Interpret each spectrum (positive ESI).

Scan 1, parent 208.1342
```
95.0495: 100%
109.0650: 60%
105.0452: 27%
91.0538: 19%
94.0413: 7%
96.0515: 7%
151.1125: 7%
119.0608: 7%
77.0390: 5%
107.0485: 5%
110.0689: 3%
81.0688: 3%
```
Ion formula C12H18NO2+; adduct and structure open. Retention time: 191 s.

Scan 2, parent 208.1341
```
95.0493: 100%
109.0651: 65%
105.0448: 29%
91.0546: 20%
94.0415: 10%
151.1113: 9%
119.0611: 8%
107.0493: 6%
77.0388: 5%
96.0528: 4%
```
Ion formula C12H18NO2+; adduct and structure open. Class: Benzene and substituted derivatives. Retention time: 192 s.

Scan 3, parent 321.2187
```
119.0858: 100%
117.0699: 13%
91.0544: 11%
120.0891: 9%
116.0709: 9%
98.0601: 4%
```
[M+H]+ of iprovalicarb (C18H28N2O3); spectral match. Cc1ccc(C(C)NC(=O)C(NC(=O)OC(C)C)C(C)C)cc1. Retention time: 194 s.

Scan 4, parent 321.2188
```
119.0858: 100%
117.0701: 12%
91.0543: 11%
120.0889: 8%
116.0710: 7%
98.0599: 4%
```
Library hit: iprovalicarb; C18H28N2O3; [M+H]+; Cc1ccc(C(C)NC(=O)C(NC(=O)OC(C)C)C(C)C)cc1. Retention time: 196 s.

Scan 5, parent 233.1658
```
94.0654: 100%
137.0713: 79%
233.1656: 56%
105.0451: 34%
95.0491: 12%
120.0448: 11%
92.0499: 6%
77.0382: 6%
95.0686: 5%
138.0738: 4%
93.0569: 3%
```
Likely formula C14H20N2O ([M+H]+, ion C14H21N2O+). Retention time: 196 s.
Candidates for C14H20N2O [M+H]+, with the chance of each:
Siduron, CC1CCCCC1NC(=O)Nc1ccccc1: 0.48
1-cycloheptyl-3-phenylurea, O=C(Nc1ccccc1)NC1CCCCCC1: 0.16
something else: 0.36

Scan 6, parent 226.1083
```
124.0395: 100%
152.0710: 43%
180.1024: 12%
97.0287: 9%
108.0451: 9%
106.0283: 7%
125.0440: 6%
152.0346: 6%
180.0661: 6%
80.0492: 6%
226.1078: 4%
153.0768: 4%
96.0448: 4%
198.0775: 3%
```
Likely formula C11H15NO4 ([M+H]+, ion C11H16NO4+). Class: Benzene and substituted derivatives. Retention time: 197 s.
Candidates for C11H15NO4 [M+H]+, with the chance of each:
(3,4-diethoxyphenyl)carbamic acid, CCOc1ccc(NC(=O)O)cc1OCC: 0.31
something else: 0.69

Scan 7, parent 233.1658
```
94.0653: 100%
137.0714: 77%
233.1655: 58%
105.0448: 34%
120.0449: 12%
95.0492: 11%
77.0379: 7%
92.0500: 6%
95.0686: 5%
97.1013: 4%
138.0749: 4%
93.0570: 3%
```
Ion formula C14H21N2O+; adduct and structure open. Class: Benzene and substituted derivatives. Retention time: 198 s.

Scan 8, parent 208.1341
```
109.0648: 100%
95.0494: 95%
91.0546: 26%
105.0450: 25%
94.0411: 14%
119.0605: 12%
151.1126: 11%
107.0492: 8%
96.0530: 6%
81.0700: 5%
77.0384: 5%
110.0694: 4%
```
Ion formula C12H18NO2+; adduct and structure open. Class: Benzene and substituted derivatives. Retention time: 198 s.

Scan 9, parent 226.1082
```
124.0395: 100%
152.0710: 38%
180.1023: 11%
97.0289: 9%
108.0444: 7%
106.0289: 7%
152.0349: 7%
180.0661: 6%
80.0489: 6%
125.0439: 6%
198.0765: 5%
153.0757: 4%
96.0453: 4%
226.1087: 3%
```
Likely formula C11H15NO4 ([M+H]+, ion C11H16NO4+). Retention time: 198 s.
Candidates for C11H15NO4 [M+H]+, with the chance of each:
(3,4-diethoxyphenyl)carbamic acid, CCOc1ccc(NC(=O)O)cc1OCC: 0.31
something else: 0.69

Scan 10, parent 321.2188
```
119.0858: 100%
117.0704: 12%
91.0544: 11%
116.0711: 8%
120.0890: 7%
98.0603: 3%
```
C18H28N2O3, seen as [M+H]+. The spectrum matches iprovalicarb, Cc1ccc(C(C)NC(=O)C(NC(=O)OC(C)C)C(C)C)cc1 (MSI level 2). Retention time: 201 s.

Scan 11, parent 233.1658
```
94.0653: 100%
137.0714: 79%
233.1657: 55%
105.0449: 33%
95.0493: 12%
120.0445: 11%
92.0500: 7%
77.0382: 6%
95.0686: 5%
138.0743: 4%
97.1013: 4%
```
Likely formula C14H20N2O ([M+H]+, ion C14H21N2O+). Class: Benzene and substituted derivatives. Retention time: 202 s.
Candidates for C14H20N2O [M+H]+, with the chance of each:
Siduron, CC1CCCCC1NC(=O)Nc1ccccc1: 0.48
1-cycloheptyl-3-phenylurea, O=C(Nc1ccccc1)NC1CCCCCC1: 0.16
something else: 0.36

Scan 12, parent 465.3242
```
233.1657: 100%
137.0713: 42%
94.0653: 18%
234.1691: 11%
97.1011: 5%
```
Ion formula C28H41N4O2+; adduct and structure open. Retention time: 203 s.

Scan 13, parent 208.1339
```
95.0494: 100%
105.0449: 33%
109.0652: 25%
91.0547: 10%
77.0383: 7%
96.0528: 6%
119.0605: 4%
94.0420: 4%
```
Ion formula C12H18NO2+; adduct and structure open. Class: Benzene and substituted derivatives. Retention time: 204 s.

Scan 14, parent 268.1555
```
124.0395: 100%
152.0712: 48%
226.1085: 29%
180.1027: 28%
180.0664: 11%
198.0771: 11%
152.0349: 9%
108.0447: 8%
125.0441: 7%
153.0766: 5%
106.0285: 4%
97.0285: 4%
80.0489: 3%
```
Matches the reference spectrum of diethofencarb. Formula C14H21NO4, ion [M+H]+, structure CCOc1cc(NC(=O)OC(C)C)ccc1OCC. Retention time: 204 s.

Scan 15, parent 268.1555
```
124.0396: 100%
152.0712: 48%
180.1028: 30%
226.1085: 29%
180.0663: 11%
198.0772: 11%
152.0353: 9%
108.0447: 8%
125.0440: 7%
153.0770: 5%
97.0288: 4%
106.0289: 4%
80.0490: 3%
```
diethofencarb, C14H21NO4, [M+H]+, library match (level 2). SMILES CCOc1ccc(NC(=O)OC(C)C)cc1OCC. Belongs to Benzene and substituted derivatives. Retention time: 205 s.

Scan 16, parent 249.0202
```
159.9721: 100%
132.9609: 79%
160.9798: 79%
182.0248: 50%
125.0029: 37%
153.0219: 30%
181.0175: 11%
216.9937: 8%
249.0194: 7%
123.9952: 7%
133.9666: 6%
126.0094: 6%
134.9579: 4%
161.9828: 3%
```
C9H10Cl2N2O2, seen as [M+H]+. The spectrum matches Linuron, CON(C)C(=O)Nc1ccc(Cl)c(Cl)c1 (MSI level 2). Retention time: 205 s.

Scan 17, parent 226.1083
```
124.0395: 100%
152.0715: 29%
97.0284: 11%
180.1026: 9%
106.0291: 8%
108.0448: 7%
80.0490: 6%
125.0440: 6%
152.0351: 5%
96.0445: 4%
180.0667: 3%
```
Ion formula C11H16NO4+; adduct and structure open. Retention time: 207 s.

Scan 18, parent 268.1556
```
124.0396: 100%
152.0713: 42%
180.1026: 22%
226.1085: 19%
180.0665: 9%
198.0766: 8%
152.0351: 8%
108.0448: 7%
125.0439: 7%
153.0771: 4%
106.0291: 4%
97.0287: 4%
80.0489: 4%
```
diethofencarb, C14H21NO4, [M+H]+, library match (level 2). SMILES CCOc1ccc(NC(=O)OC(C)C)cc1OCC. Retention time: 207 s.

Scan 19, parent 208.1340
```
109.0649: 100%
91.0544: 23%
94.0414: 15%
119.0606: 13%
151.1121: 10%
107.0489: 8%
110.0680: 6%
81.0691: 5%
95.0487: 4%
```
Ion formula C12H18NO2+; adduct and structure open. Class: Benzene and substituted derivatives. Retention time: 208 s.

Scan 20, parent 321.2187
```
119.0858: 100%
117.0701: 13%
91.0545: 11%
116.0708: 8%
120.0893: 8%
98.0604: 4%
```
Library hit: iprovalicarb; C18H28N2O3; [M+H]+; Cc1ccc(C(C)NC(=O)C(NC(=O)OC(C)C)C(C)C)cc1. Compound class: Carboxylic acids and derivatives. Retention time: 209 s.

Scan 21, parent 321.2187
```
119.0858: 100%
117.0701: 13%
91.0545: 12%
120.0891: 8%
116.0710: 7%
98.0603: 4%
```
C18H28N2O3, seen as [M+H]+. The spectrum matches iprovalicarb, Cc1ccc(C(C)NC(=O)C(NC(=O)OC(C)C)C(C)C)cc1 (MSI level 2). Belongs to Carboxylic acids and derivatives. Retention time: 210 s.

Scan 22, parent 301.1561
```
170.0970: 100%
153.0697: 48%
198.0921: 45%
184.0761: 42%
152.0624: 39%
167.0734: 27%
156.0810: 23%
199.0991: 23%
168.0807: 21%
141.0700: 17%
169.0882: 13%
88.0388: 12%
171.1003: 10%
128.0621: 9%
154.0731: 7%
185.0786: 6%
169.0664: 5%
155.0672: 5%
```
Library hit: Bifenazate; C17H20N2O3; [M+H]+; COc1ccc(-c2ccccc2)cc1NNC(=O)OC(C)C. (Benzene and substituted derivatives). Retention time: 212 s.

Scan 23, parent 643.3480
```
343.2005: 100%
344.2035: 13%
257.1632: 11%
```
Unassigned. Retention time: 212 s.

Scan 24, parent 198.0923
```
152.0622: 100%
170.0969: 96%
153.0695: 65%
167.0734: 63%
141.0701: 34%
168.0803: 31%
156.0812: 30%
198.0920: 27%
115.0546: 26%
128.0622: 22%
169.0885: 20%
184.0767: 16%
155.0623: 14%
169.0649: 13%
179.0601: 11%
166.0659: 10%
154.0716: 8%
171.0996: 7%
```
Likely formula C13H11NO ([M+H]+, ion C13H12NO+). Retention time: 213 s.

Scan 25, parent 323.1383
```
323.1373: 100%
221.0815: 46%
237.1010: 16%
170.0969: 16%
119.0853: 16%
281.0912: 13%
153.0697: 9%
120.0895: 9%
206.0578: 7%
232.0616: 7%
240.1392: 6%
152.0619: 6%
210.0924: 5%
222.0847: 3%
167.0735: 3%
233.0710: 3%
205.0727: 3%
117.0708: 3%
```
C17H20N2O3, seen as [M+Na]+. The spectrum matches Bifenazate, COc1ccc(-c2ccccc2)cc1NNC(=O)OC(C)C (MSI level 2). Belongs to Benzene and substituted derivatives. Retention time: 213 s.

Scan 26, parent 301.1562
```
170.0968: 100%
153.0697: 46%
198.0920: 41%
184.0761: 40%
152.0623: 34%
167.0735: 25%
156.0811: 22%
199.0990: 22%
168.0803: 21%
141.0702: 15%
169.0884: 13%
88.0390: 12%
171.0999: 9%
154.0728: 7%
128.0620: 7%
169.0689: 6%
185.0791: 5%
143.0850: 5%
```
[M+H]+ of Bifenazate (C17H20N2O3); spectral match. N(NC(=O)OC(C)C)c1cc(-c2ccccc2)ccc1OC. Retention time: 214 s.

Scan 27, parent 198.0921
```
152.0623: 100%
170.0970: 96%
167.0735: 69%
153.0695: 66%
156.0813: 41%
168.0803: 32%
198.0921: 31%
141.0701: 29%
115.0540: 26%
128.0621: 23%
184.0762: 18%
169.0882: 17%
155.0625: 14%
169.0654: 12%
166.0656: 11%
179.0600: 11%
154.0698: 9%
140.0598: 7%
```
Ion formula C13H12NO+; adduct and structure open. Retention time: 216 s.

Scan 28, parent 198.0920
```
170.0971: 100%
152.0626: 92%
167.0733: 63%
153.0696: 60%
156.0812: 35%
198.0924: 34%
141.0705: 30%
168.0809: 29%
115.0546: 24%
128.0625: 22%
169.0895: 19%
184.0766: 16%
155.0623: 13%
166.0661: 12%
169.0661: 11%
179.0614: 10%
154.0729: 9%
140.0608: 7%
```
Ion formula C13H12NO+; adduct and structure open. Retention time: 217 s.

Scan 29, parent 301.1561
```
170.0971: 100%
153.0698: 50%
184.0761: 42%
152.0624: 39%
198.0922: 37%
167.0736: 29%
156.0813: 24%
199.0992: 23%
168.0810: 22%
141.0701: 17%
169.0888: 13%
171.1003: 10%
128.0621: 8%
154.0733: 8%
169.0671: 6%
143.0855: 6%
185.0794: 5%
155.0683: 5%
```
C17H20N2O3, seen as [M+H]+. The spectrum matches Bifenazate, COc1ccc(-c2ccccc2)cc1NNC(=O)OC(C)C (MSI level 2). Class: Benzenoids > Benzene and substituted derivatives. Retention time: 218 s.

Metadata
MS platform: maXis
Sample: run type: standard; material: pesticide standard mix 3; method: LC-MS/MS, qTOF maXis II HD
Data set: Pesticide standards on the qTOF Maxis II HD in positive and negative ionisation mode. Collected for the EU project 3D-Plant2Cells
MassIVE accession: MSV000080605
